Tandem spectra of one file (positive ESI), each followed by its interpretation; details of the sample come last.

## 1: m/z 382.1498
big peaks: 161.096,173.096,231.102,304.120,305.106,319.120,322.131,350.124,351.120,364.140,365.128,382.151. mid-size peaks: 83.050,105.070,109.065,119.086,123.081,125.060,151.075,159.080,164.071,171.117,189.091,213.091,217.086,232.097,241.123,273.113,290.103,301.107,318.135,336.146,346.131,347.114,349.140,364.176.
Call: Ion formula C18H24NO8+; adduct and structure open. Estimated probability 0.99. Eluted at 4.8 min.

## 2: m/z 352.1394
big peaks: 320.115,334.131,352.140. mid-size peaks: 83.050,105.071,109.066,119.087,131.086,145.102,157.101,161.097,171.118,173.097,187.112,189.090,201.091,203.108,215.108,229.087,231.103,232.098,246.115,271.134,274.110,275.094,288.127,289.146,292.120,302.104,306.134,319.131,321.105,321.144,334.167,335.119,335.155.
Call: Main product ions: 334.131 C17H20NO6+, 320.115 C16H18NO6+, 306.134 C16H20NO5+, 274.110 C15H16NO4+, 201.091 C13H13O2+, 157.101 C12H13+. Ion formula C17H22NO7+; adduct and structure open. Estimated probability 0.97. Eluted at 4.9 min.

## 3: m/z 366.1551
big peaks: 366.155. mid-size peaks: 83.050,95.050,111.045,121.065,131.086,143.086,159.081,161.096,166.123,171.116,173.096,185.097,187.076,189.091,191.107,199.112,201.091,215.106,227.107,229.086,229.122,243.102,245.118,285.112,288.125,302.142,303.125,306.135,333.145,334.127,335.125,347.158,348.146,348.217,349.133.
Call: Main product ions: 348.146 C18H22NO6+, 303.125 C17H19O5+, 288.125 C16H18NO4+, 229.122 C15H17O2+, 201.091 C13H13O2+, 199.112 C14H15O+. Ion formula C18H24NO7+; adduct and structure open. Estimated probability 0.99. Eluted at 4.9 min.

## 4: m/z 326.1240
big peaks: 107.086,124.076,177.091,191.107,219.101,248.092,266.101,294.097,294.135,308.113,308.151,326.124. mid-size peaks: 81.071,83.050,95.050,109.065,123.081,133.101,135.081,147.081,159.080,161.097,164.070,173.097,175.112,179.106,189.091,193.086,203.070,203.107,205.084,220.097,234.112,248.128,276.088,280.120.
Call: Ion C15H20NO7+, likely [M+H]+ of C15H19NO7; structure open. Estimated probability 0.86. Eluted at 4.9 min.

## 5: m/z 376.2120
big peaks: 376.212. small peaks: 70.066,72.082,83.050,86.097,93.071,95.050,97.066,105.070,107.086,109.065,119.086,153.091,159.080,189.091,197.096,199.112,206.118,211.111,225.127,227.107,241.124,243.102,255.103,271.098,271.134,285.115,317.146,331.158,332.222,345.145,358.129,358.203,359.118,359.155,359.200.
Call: Fragment formulas: 358.203 C21H28NO4+, 206.118 C12H16NO2+, 107.086 C8H11+. Best ion formula, uncertain: C21H30NO5+. Estimated probability 0.76. Eluted at 4.9 min.

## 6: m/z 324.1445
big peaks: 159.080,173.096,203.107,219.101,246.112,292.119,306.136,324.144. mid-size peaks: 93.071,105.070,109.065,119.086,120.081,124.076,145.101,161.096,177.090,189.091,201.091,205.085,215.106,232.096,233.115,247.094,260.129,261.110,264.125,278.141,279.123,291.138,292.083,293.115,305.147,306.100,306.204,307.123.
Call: Ion formula C16H22NO6+; adduct and structure open. Estimated probability 1.00. Eluted at 5.0 min.

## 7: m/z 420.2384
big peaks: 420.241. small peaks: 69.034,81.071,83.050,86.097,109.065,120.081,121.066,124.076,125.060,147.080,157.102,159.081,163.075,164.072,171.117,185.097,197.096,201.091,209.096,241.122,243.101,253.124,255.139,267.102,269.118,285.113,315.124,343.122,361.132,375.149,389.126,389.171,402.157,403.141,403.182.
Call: Ion formula C23H34NO6+; adduct and structure open. Estimated probability 0.94. Eluted at 5.0 min.

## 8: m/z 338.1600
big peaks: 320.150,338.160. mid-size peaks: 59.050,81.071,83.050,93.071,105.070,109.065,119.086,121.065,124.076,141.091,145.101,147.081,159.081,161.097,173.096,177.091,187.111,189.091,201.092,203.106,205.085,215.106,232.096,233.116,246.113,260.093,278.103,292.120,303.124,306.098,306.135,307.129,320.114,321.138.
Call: Ion formula C17H24NO6+; adduct and structure open. Estimated probability 1.00. Eluted at 5.0 min.

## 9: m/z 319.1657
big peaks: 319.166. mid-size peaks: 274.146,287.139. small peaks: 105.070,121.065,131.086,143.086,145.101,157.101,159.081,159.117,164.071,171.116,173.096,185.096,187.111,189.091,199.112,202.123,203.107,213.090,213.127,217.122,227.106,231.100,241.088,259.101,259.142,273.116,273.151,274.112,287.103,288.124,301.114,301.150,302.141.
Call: Level 4: C17H23N2O4+. Eluted at 5.1 min.

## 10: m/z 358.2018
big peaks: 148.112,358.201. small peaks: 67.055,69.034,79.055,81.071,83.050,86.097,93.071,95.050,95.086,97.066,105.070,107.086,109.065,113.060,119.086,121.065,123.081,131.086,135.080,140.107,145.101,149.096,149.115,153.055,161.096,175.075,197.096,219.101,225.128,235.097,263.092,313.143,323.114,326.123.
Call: Fragment formulas: 148.112 C10H14N+, 93.071 C7H9+, 86.097 C5H12N+. Best ion formula, uncertain: C21H28NO4+. Estimated probability 0.89. Eluted at 5.1 min.

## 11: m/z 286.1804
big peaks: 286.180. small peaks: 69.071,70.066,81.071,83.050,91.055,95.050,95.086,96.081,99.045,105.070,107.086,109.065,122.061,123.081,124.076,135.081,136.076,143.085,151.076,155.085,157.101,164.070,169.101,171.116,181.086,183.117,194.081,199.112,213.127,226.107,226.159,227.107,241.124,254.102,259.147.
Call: Ion formula C18H24NO2+; adduct and structure open. Estimated probability 0.99. Eluted at 5.2 min.

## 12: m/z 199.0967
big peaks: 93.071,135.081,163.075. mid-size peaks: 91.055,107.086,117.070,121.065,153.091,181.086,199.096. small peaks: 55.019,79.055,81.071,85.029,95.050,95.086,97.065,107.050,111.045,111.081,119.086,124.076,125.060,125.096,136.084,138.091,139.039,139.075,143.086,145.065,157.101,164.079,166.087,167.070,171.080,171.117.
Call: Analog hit: Alyxialactone | CC1C(O)CC2C(CO)C(=O)OCC12 | [M+H]+ | delta -2.0157 | -H2. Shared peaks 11, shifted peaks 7. Formula C10H14O4, [M+H]+. The scaffold is a hypothesis. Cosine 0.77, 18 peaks. Eluted at 5.2 min.

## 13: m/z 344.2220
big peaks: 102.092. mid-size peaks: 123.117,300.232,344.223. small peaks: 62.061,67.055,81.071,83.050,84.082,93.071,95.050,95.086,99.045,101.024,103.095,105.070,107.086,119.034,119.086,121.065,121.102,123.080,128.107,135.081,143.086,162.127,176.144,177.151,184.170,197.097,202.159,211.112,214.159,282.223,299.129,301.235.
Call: Fragments: 300.232 C20H30NO+, 123.117 C9H15+, 102.092 C5H12NO+, 81.071 C6H9+. Ion formula C21H30NO3+; adduct and structure open. Estimated probability 0.98. Eluted at 5.2 min.

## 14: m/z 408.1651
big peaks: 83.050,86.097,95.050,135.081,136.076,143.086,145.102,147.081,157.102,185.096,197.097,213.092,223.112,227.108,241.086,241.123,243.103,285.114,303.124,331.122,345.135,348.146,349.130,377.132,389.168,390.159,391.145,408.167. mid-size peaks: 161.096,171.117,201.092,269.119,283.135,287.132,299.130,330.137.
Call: Ion formula C20H26NO8+; adduct and structure open. Estimated probability 0.98. Eluted at 5.2 min.

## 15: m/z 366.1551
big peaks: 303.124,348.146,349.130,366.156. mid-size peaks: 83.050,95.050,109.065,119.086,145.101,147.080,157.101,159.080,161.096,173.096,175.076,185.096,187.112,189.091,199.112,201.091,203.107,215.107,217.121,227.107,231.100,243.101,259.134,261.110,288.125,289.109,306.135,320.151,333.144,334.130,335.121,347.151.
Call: Ion formula C18H24NO7+; adduct and structure open. Estimated probability 1.00. Eluted at 5.3 min.

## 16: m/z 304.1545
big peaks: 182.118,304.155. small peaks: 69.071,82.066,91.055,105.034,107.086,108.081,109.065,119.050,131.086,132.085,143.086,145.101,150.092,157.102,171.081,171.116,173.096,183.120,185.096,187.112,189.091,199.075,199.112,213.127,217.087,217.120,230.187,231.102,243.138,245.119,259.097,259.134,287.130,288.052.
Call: Assigned ions: 182.118 C10H16NO2+, 150.092 C9H12NO+, 105.034 C7H5O+, 82.066 C5H8N+. Ion formula C17H22NO4+; adduct and structure open. Likely class: Benzene and substituted derivatives. Estimated probability 1.00. Eluted at 5.5 min.

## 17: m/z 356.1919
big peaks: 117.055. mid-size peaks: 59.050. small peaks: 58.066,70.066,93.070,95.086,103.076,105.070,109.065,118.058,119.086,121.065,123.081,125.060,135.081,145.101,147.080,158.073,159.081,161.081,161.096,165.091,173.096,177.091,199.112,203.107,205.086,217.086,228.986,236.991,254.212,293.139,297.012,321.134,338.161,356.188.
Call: Ion C14H30NO9+, likely [M+NH4]+ of C14H26O9; structure open. Estimated probability 0.97. Eluted at 5.5 min.
Possible structures for C14H26O9 [M+NH4]+ (probability): COC(=O)COCCOCCOCCOCCOCC(=O)OC, p=0.10; something else, p=0.90

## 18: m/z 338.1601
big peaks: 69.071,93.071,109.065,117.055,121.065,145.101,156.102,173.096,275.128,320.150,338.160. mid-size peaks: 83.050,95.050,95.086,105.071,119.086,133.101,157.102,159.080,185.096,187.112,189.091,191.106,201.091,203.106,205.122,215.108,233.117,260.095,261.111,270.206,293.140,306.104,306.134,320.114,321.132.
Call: Ion formula C17H24NO6+; adduct and structure open. Estimated probability 1.00. Eluted at 5.5 min.

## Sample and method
Source given for the study: environmental samples
Preparation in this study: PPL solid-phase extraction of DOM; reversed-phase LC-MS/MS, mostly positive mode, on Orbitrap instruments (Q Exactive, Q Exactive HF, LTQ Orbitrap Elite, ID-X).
Extract: PPL solid-phase extraction
Material: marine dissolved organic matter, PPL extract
Method: laboratory 12
Project: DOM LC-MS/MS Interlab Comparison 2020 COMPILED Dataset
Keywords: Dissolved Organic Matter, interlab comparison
